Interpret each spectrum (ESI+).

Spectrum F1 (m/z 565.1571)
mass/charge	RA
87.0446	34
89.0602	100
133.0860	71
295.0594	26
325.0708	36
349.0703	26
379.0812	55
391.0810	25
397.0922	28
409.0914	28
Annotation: Isoschaftoside, O=c1cc(-c2ccc(O)cc2)oc2c(C3OC(CO)C(O)C(O)C3O)c(O)c(C3OCC(O)C(O)C3O)c(O)c12 or a close isomer (C26H28O14, [M+H]+). RT = 138 s.
Peak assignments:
- 397.0922 C21H17O8+
- 325.0708 C18H13O6+
- 295.0594 C17H11O5+
- 89.0602 C4H9O2+
- 87.0446 C4H7O2+
Ranked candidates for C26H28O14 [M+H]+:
- Schaftoside, O=c1cc(-c2ccc(O)cc2)oc2c(C3OCC(O)C(O)C3O)c(O)c(C3OC(CO)C(O)C(O)C3O)c(O)c12: 30%
- Isoschaftoside, O=c1cc(-c2ccc(O)cc2)oc2c(C3OC(CO)C(O)C(O)C3O)c(O)c(C3OCC(O)C(O)C3O)c(O)c12: 29%
- Apigenin 6-C-glucoside 8-C-arabinoside, O=c1cc(-c2ccc(O)cc2)oc2c(C3OC(CO)C(O)C3O)c(O)c(C3OC(CO)C(O)C(O)C3O)c(O)c12: 6%
- O=c1cc(-c2ccc(O)cc2)oc2c(C3OC(CO)C(O)C(O)C3O)c(O)c(C3OC(CO)C(O)C3O)c(O)c12: 4%
- none of these: 31%

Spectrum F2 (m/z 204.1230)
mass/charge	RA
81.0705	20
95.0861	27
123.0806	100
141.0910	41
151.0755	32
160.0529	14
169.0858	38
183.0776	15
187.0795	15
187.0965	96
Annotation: The ion is C9H18NO4+. RT = 127 s.
Peak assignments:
- 187.0965 C9H15O4+ loss of NH3
- 169.0858 C9H13O3+ loss of H2O + NH3
- 151.0755 C9H11O2+ loss of 2 H2O + NH3
- 141.0910 C8H13O2+ loss of CH5NO2
- 123.0806 C8H11O+ loss of CH7NO3
- 95.0861 C7H11+
- 81.0705 C6H9+

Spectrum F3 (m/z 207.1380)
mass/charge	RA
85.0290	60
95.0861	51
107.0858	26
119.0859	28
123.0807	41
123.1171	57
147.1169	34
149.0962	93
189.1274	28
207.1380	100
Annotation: The ion is C13H19O2+. RT = 118 s.
Peak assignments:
- 207.1380 C13H19O2+ (precursor)
- 189.1274 C13H17O+ loss of H2O
- 149.0962 C10H13O+ loss of C3H6O
- 147.1169 C11H15+ loss of C2H4O2
- 123.1171 C9H15+ loss of C4H4O2
- 123.0807 C8H11O+ loss of C5H8O
- 119.0859 C9H11+ loss of C4H8O2
- 107.0858 C8H11+
- 95.0861 C7H11+
- 85.0290 C4H5O2+

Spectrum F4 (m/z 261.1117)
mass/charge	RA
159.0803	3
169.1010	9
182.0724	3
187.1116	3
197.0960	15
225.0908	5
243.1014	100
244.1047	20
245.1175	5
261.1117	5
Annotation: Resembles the [M+H]+ spectrum of Hydrangenol (O=C1OC(c2ccc(O)cc2)Cc2cccc(O)c21, m/z 257.0808); the precursor differs by +H4. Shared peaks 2, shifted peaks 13. Likely C15H16O4, observed as [M+H]+. Suggests four more hydrogens. The scaffold is a hypothesis. RT = 135 s.
Peak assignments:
- 261.1117 C15H17O4+ (precursor)
- 243.1014 C15H15O3+ loss of H2O
- 225.0908 C15H13O2+ loss of 2 H2O
- 197.0960 C14H13O+ loss of CH2O2 + H2O
- 187.1116 C13H15O+ loss of C2H2O3
- 169.1010 C13H13+ loss of C2H4O4

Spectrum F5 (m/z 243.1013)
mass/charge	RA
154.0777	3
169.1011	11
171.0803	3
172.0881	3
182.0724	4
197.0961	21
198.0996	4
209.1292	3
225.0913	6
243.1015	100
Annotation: The ion is C15H15O3+. RT = 134 s.
Peak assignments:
- 243.1015 C15H15O3+ (precursor)
- 225.0913 C15H13O2+ loss of H2O
- 197.0961 C14H13O+ loss of CH2O2
- 182.0724 C13H10O+•
- 172.0881 C12H12O+•
- 171.0803 C12H11O+ loss of C3H4O2
- 169.1011 C13H13+ loss of C2H2O3
- 154.0777 C12H10+•

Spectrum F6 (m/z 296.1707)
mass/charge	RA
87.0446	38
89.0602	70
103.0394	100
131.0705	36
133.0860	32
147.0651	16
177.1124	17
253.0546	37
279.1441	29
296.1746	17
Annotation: Ion C12H26NO7+, likely [M+NH4]+ of C12H22O7; structure open. RT = 118 s.
Peak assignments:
- 279.1441 C12H23O7+ loss of NH3
- 147.0651 C6H11O4+
- 131.0705 C6H11O3+
- 103.0394 C4H7O3+
- 89.0602 C4H9O2+
- 87.0446 C4H7O2+
Ranked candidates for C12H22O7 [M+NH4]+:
- 1,4,7,10,13,16-hexaoxacyclooctadecan-2-one, O=C1COCCOCCOCCOCCOCCO1: 49%
- none of these: 51%

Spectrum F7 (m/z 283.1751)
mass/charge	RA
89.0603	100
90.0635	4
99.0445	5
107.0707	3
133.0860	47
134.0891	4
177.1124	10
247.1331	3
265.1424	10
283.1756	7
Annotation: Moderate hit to Hexaethylene glycol, OCCOCCOCCOCCOCCOCCO; C12H26O7 as [M+H]+. The formula is firmer than the structure. RT = 121 s.
Peak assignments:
- 283.1756 C12H27O7+ (precursor)
- 89.0603 C4H9O2+

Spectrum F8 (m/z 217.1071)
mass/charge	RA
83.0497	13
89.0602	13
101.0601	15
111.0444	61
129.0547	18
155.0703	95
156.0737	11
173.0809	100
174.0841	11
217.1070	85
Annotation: The ion is C10H17O5+. RT = 118 s.
Peak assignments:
- 217.1070 C10H17O5+ (precursor)
- 173.0809 C8H13O4+ loss of C2H4O
- 155.0703 C8H11O3+ loss of C2H6O2
- 129.0547 C6H9O3+ loss of C4H8O2
- 111.0444 C6H7O2+
- 101.0601 C5H9O2+
- 89.0602 C4H9O2+
- 83.0497 C5H7O+

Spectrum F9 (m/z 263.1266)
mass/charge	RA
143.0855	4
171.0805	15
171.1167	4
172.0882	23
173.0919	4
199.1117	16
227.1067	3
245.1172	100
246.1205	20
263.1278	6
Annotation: Ion C15H19O4+, likely [M+H]+ of C15H18O4; structure open. RT = 132 s.
Peak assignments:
- 263.1278 C15H19O4+ (precursor)
- 245.1172 C15H17O3+ loss of H2O
- 199.1117 C14H15O+ loss of CH2O2 + H2O
- 172.0882 C12H12O+•
- 171.1167 C13H15+ loss of C2H4O4
- 171.0805 C12H11O+ loss of C3H8O3
- 143.0855 C11H11+
Ranked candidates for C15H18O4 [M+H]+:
- Austricine, CC1=CC(=O)C2=C(C)CC(O)C3C(C)C(=O)OC3C12: 29%
- CC1C(=O)OC2C3=C(CO)C(=O)C=CC3(C)CCC12: 6%
- CC1=C2C(=O)C=C(CO)C2C2OC(=O)C(C)C2CC1: 5%
- Artemisin, CC1=C2C3OC(=O)C(C)C3C(O)CC2(C)C=CC1=O: 3%
- none of these: 57%

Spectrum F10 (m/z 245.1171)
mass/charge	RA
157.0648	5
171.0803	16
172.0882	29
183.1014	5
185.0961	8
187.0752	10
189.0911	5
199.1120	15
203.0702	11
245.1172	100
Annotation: The ion is C15H17O3+. RT = 133 s.
Peak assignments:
- 245.1172 C15H17O3+ (precursor)
- 203.0702 C12H11O3+ loss of C3H6
- 199.1120 C14H15O+ loss of CH2O2
- 189.0911 C12H13O2+ loss of C3H4O
- 187.0752 C12H11O2+ loss of C3H6O
- 185.0961 C13H13O+ loss of C2H4O2
- 172.0882 C12H12O+•
- 171.0803 C12H11O+ loss of C3H6O2
- 157.0648 C11H9O+ loss of C4H8O2

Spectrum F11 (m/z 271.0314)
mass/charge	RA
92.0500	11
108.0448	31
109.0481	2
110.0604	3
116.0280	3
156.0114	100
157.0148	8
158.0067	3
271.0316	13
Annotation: Level 2: sulfamethizole | C9H10N4O2S2 | [M+H]+ | Nc1ccc(S(=O)(=O)Nc2nnc(C)s2)cc1. RT = 130 s.
Peak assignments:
- 271.0316 C9H11N4O2S2+ (precursor)
- 156.0114 C6H6NO2S+ (piece *S(=O)(=O)c1ccc(N)cc1)
- 116.0280 C3H6N3S+
- 108.0448 C6H6NO+
- 92.0500 C6H6N+ (piece *c1ccc(N)cc1)

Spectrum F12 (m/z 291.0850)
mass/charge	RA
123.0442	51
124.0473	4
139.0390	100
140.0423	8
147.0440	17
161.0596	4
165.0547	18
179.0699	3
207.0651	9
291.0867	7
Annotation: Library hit: epicatechin; C15H14O6; [M+H]+; Oc1cc(O)c2c(c1)OC(c1ccc(O)c(O)c1)C(O)C2. Could also be 3`,4,4`,5,7-Pentahydroxyflavan (Oc1cc(O)c2c(c1)OC(c1ccc(O)c(O)c1)CC2O). RT = 123 s.
Peak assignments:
- 291.0867 C15H15O6+ (precursor)
- 207.0651 C11H11O4+ loss of C4H4O2
- 179.0699 C10H11O3+
- 165.0547 C9H9O3+
- 161.0596 C10H9O2+
- 147.0440 C9H7O2+
- 139.0390 C7H7O3+
- 123.0442 C7H7O2+

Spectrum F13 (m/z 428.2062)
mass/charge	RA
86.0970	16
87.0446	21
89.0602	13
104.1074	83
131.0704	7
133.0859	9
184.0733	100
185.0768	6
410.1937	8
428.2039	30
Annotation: [M+H]+ of LPC 9:1;O2, C17H34NO9P. RT = 137 s.
Peak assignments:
- 428.2039 C17H35NO9P+ (precursor)
- 410.1937 C17H33NO8P+ loss of H2O
- 184.0733 C5H15NO4P+
- 131.0704 C6H11O3+
- 104.1074 C5H14NO+
- 89.0602 C4H9O2+
- 87.0446 C4H7O2+
- 86.0970 C5H12N+

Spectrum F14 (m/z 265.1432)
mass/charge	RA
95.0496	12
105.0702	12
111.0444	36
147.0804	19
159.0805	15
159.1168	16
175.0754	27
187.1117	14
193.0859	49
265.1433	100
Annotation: The ion is C15H21O4+. RT = 128 s.
Peak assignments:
- 265.1433 C15H21O4+ (precursor)
- 193.0859 C11H13O3+ loss of C4H8O
- 187.1117 C13H15O+ loss of C2H6O3
- 175.0754 C11H11O2+ loss of C4H10O2
- 159.1168 C12H15+
- 159.0805 C11H11O+
- 147.0804 C10H11O+
- 111.0444 C6H7O2+
- 105.0702 C8H9+
- 95.0496 C6H7O+

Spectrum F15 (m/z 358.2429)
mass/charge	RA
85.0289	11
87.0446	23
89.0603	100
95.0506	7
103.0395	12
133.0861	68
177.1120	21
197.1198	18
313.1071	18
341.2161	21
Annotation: Ion C15H36NO8+, likely [M+NH4]+ of C15H32O8; structure open. Likely class: Organooxygen compounds. RT = 127 s.
Peak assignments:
- 341.2161 C15H33O8+ loss of NH3
- 103.0395 C4H7O3+
- 89.0603 C4H9O2+
- 87.0446 C4H7O2+
- 85.0289 C4H5O2+
Ranked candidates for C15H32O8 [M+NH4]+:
- COCCOCCOCCOCCOCCOCCOCCO: 30%
- OCCCOCCOCCOCCOCCOCCOCCO: 19%
- CC(O)COCCOCCOCCOCCOCCOCCO: 17%
- CC(CO)OCCOCCOCCOCCOCCOCCO (in silico): 3%
- none of these: 31%

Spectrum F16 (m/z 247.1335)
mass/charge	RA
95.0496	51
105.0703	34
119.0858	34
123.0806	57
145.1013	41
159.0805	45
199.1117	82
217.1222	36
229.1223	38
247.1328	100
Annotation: The ion is C15H19O3+. RT = 130 s.
Peak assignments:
- 247.1328 C15H19O3+ (precursor)
- 229.1223 C15H17O2+ loss of H2O
- 217.1222 C14H17O2+ loss of CH2O
- 199.1117 C14H15O+ loss of CH4O2
- 159.0805 C11H11O+ loss of C4H8O2
- 145.1013 C11H13+
- 123.0806 C8H11O+
- 119.0858 C9H11+
- 105.0703 C8H9+
- 95.0496 C6H7O+

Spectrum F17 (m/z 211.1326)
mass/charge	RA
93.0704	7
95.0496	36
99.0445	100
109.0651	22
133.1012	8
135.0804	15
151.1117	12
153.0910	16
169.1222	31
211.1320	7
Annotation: The ion is C12H19O3+. RT = 117 s.
Peak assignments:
- 211.1320 C12H19O3+ (precursor)
- 169.1222 C10H17O2+ loss of C2H2O
- 153.0910 C9H13O2+ loss of C3H6O
- 151.1117 C10H15O+ loss of C2H4O2
- 135.0804 C9H11O+ loss of C3H8O2
- 109.0651 C7H9O+
- 99.0445 C5H7O2+
- 95.0496 C6H7O+
- 93.0704 C7H9+

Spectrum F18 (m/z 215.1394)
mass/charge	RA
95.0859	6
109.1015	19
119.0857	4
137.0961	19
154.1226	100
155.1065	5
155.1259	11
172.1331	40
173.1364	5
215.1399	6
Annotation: Ion C10H19N2O3+, likely [M+H]+ of C10H18N2O3; structure open. RT = 134 s.
Peak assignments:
- 215.1399 C10H19N2O3+ (precursor)
- 172.1331 C9H18NO2+ loss of HNCO
- 155.1065 C9H15O2+ loss of CH4N2O
- 154.1226 C9H16NO+ loss of CH3NO2
- 137.0961 C9H13O+ loss of CH6N2O2
- 119.0857 C9H11+ loss of CH8N2O3
- 109.1015 C8H13+
- 95.0859 C7H11+
Ranked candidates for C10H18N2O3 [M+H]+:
- Dethiobiotin, CC1NC(=O)NC1CCCCCC(=O)O: 39%
- 2-[1-[(carbamoylamino)methyl]cyclohexyl]acetic acid, NC(=O)NCC1(CC(=O)O)CCCCC1: 4%
- none of these: 57%

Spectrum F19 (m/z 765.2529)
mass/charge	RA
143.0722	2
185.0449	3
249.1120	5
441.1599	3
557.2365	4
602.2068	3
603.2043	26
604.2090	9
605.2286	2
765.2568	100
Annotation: Eleutheroside E, COc1cc(C2OCC3C(c4cc(OC)c(OC5OC(CO)C(O)C(O)C5O)c(OC)c4)OCC23)cc(OC)c1OC1OC(CO)C(O)C(O)C1O or a close isomer (C34H46O18, [M+Na]+). RT = 140 s.
Peak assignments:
- 765.2568 C34H46NaO18+ (precursor)
- 603.2043 C28H36NaO13+
- 249.1120 C14H17O4+
- 185.0449 C8H9O5+
Ranked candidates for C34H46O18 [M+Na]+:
- Eleutheroside E, COc1cc(C2OCC3C(c4cc(OC)c(OC5OC(CO)C(O)C(O)C5O)c(OC)c4)OCC23)cc(OC)c1OC1OC(CO)C(O)C(O)C1O: 46%
- none of these: 54%

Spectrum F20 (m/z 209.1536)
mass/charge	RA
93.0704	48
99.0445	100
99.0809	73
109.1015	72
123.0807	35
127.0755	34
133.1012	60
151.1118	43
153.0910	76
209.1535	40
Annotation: Precursor ion composition C13H21O2+; no structure assigned. RT = 133 s.
Peak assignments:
- 209.1535 C13H21O2+ (precursor)
- 153.0910 C9H13O2+ loss of C4H8
- 151.1118 C10H15O+ loss of C3H6O
- 127.0755 C7H11O2+ loss of C6H10
- 123.0807 C8H11O+ loss of C5H10O
- 109.1015 C8H13+
- 99.0809 C6H11O+
- 99.0445 C5H7O2+
- 93.0704 C7H9+

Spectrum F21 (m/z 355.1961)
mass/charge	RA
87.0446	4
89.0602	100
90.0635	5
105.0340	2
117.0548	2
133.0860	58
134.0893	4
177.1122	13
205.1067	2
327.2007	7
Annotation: The ion is C15H31O9+. Another ion of the same compound would help confirm this. RT = 131 s.
Peak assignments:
- 327.2007 C14H31O8+ loss of CO
- 89.0602 C4H9O2+

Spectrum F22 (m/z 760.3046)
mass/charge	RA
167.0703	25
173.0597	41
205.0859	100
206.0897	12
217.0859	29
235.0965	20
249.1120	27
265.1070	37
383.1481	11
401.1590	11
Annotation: C34H46O18, seen as [M+NH4]+. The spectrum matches Eleutheroside E, OCC1OC(Oc2c(OC)cc(C3OCC4C(c5cc(OC)c(OC6OC(CO)C(O)C(O)C6O)c(OC)c5)OCC34)cc2OC)C(O)C(O)C1O (MSI level 2). No standard was run, so an isomer is possible. RT = 140 s.
Peak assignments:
- 401.1590 C22H25O7+
- 383.1481 C22H23O6+
- 265.1070 C14H17O5+
- 235.0965 C13H15O4+
- 217.0859 C13H13O3+
- 205.0859 C12H13O3+
- 173.0597 C11H9O2+
- 167.0703 C9H11O3+

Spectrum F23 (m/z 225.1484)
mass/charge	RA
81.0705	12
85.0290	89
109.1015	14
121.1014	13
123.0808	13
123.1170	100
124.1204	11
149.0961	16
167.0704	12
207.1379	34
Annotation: The ion is C13H21O3+. RT = 117 s.
Peak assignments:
- 207.1379 C13H19O2+ loss of H2O
- 167.0704 C9H11O3+ loss of C4H10
- 149.0961 C10H13O+ loss of C3H8O2
- 123.1170 C9H15+
- 123.0808 C8H11O+
- 121.1014 C9H13+
- 109.1015 C8H13+
- 85.0290 C4H5O2+
- 81.0705 C6H9+

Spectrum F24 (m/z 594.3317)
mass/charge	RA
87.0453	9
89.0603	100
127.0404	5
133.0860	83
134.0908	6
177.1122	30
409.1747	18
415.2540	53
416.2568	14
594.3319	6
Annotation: Ion C24H52NO15+, likely [M+NH4]+ of C24H48O15; structure open. RT = 124 s.
Peak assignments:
- 594.3319 C24H52NO15+ (precursor)
- 415.2540 C18H39O10+
- 89.0603 C4H9O2+
Ranked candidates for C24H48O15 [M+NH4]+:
- OCCOCCOCCOCCOCCOCCOCCOCCOCCOC1OC(CO)C(O)C(O)C1O (in silico): 21%
- none of these: 79%

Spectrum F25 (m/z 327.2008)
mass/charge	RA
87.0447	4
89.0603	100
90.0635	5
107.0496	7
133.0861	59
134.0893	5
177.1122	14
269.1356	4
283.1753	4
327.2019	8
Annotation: The ion is C14H31O8+. RT = 133 s.
Peak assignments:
- 327.2019 C14H31O8+ (precursor)
- 283.1753 C12H27O7+ loss of C2H4O
- 107.0496 C7H7O+
- 89.0603 C4H9O2+
- 87.0447 C4H7O2+

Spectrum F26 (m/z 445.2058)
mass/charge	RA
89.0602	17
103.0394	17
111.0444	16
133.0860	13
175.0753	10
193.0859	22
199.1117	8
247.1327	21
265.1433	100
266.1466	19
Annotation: [M+H]+ of C21H32O10; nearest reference CC(C=CC1(O)C2(C)COC1(C)CC(OC1OC(CO)C(O)C(O)C1O)C2)=CC(=O)O, or a close isomer. RT = 128 s.
Peak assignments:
- 265.1433 C15H21O4+
- 247.1327 C15H19O3+
- 199.1117 C14H15O+
- 193.0859 C11H13O3+
- 175.0753 C11H11O2+
- 111.0444 C6H7O2+

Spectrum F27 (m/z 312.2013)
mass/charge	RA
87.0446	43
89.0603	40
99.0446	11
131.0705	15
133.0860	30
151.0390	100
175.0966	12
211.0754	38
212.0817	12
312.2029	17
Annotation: Ion C13H30NO7+, likely [M+NH4]+ of C13H26O7; structure open. RT = 128 s.
Peak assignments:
- 312.2029 C13H30NO7+ (precursor)
- 151.0390 C8H7O3+
- 131.0705 C6H11O3+
- 99.0446 C5H7O2+
- 89.0603 C4H9O2+
- 87.0446 C4H7O2+
Ranked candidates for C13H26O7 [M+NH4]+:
- COCCOCCOCCOCCOCCC(=O)OC: 23%
- OCCOCCOCCOCCOCCOCC1CO1: 4%
- none of these: 73%

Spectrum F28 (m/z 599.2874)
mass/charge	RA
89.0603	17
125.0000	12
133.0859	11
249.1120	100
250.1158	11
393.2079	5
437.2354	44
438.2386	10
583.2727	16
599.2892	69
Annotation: Ion C24H48NaO15+, likely [M+Na]+ of C24H48O15; structure open. Another ion of the same compound would help confirm this. RT = 125 s.
Peak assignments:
- 599.2892 C24H48NaO15+ (precursor)
- 437.2354 C18H38NaO10+
- 393.2079 C16H34NaO9+
- 249.1120 C14H17O4+
- 89.0603 C4H9O2+

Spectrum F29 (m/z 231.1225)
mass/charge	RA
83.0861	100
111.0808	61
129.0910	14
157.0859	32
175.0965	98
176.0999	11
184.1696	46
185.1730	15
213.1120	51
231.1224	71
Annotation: Ion C11H19O5+, likely [M+H]+ of C11H18O5; structure open. RT = 137 s.
Peak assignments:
- 231.1224 C11H19O5+ (precursor)
- 213.1120 C11H17O4+ loss of H2O
- 175.0965 C8H15O4+ loss of C3H4O
- 157.0859 C8H13O3+ loss of C3H6O2
- 129.0910 C7H13O2+
- 111.0808 C7H11O+
- 83.0861 C6H11+
Ranked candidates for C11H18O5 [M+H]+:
- 8-(oxiran-2-ylmethoxy)-8-oxooctanoic acid, O=C(O)CCCCCCC(=O)OCC1CO1: 23%
- none of these: 77%

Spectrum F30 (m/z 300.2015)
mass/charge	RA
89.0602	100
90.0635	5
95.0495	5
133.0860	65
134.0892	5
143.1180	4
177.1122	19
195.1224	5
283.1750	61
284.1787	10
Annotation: Best structure, with high confidence: Hexaethylene glycol, OCCOCCOCCOCCOCCOCCO (C12H26O7, [M+NH4]+). RT = 117 s.
Peak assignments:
- 283.1750 C12H27O7+ loss of NH3
- 195.1224 C8H19O5+ (piece *OCCOCCOCCOCCO)
- 95.0495 C6H7O+
- 89.0602 C4H9O2+ (piece *CCOCCO)
Ranked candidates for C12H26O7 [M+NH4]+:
- Hexaethylene glycol, OCCOCCOCCOCCOCCOCCO: 92%
- none of these: 8%

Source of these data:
Sample origin: Homo sapiens
Mass spectrometer: Q Exactive
Preparation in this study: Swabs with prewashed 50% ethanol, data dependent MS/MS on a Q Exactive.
Material: skin or object surface swab
Extract: 50% ethanol swab
Data set: MS Group 4 Person 4.1 through 4.4
